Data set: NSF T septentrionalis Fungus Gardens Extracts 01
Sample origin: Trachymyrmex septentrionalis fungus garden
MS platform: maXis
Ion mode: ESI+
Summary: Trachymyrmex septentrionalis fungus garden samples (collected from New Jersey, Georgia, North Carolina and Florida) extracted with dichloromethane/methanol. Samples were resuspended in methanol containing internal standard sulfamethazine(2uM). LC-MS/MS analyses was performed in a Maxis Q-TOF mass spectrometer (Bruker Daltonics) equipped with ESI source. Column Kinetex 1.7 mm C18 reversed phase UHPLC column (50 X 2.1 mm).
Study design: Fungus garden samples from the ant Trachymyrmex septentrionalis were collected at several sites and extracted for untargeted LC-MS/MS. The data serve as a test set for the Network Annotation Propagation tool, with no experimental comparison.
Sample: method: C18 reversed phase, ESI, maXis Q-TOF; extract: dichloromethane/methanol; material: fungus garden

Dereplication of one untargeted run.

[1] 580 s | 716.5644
- 264.2688 (15) "C18H34N+"
- 272.2603 (16)
- 282.2809 (11)
- 283.2808 (4)
- 405.3483 (6)
- 423.3603 (11)
- 518.4914 (4) "C34H64NO2+"
- 536.5043 (100) "C34H66NO3+"
- 537.5053 (28)
- 538.5087 (10)
- 539.4255 (6)
- 554.5069 (10)
- 575.5046 (10) "C37H67O4+"
- 576.5187 (6) "C33H70NO6+"
- 695.5397 (4)
- 696.5372 (6)
- 713.5037 (8)
- 714.5084 (4)
Result: C40H78NO9+; most likely C40H77NO9 as [M+H]+. No structure assigned.

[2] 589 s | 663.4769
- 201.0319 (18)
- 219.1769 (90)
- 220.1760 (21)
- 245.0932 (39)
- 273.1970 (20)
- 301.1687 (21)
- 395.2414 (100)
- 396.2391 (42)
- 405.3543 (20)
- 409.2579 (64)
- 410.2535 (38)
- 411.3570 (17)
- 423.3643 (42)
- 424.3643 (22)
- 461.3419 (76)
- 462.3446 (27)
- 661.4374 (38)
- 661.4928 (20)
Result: No annotation.

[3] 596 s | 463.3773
- 175.1140 (14)
- 177.0908 (100) "C11H13O2+"
- 193.0853 (16) "C11H13O3+"
- 193.1243 (14)
- 203.1048 (21)
- 207.1329 (14)
- 213.1250 (13)
- 231.1373 (24) "C15H19O2+"
- 263.1997 (20) "C17H27O2+"
- 307.2964 (15)
- 399.3631 (40) "C28H47O+ loss of CH2O2 + H2O"
- 403.3542 (51)
- 404.3638 (18) "C27H48O2+•"
- 417.3736 (24) "C28H49O2+ loss of CH2O2"
- 418.3777 (17)
- 427.3563 (27) "C29H47O2+ loss of 2 H2O"
- 445.3689 (74) "C29H49O3+ loss of H2O"
- 446.3683 (29)
Result: Composition C29H51O4+; not identified further.
Ranked candidates for C29H50O4 [M+H]+: Alpha-Tocospiro A, CC(=O)C1(O)C(C)=C(C)C(=O)C12CCC(C)(CCCC(C)CCCC(C)CCCC(C)C)O2, p=0.19 | CC(=O)C12OC(C)(CCCC(C)CCCC(C)CCCC(C)C)CCC1(O)C(=O)C(C)=C2C, p=0.13 | something else, p=0.68

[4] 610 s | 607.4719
- 174.1348 (8)
- 175.1514 (13)
- 177.1631 (10) "C13H21+"
- 199.1462 (13)
- 201.1637 (17) "C15H21+"
- 221.0408 (8)
- 241.1950 (11) "C18H25+"
- 243.2079 (8)
- 244.2146 (10)
- 255.2075 (9)
- 267.2120 (8)
- 269.2285 (17)
- 313.2740 (10) "C19H37O3+"
- 349.2940 (8)
- 405.3502 (100) "C30H45+"
- 406.3548 (46)
- 433.3120 (8)
- 605.4488 (16)
Result: Composition C40H63O4+; not identified further.

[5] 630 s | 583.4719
- 189.1629 (19) "C14H21+"
- 213.1602 (11)
- 217.1624 (20)
- 217.1959 (12) "C16H25+"
- 218.1617 (28)
- 219.1735 (29) "C15H23O+"
- 227.1770 (13)
- 241.1960 (11) "C18H25+"
- 297.2566 (25) "C22H33+"
- 309.2576 (13) "C23H33+"
- 339.2721 (16)
- 398.3578 (12)
- 405.3527 (100) "C30H45+"
- 406.3542 (26)
- 409.3483 (12)
- 411.3637 (24) "C29H47O+"
- 423.3624 (27) "C30H47O+"
- 424.3538 (12)
Result: Composition C38H63O4+; not identified further.
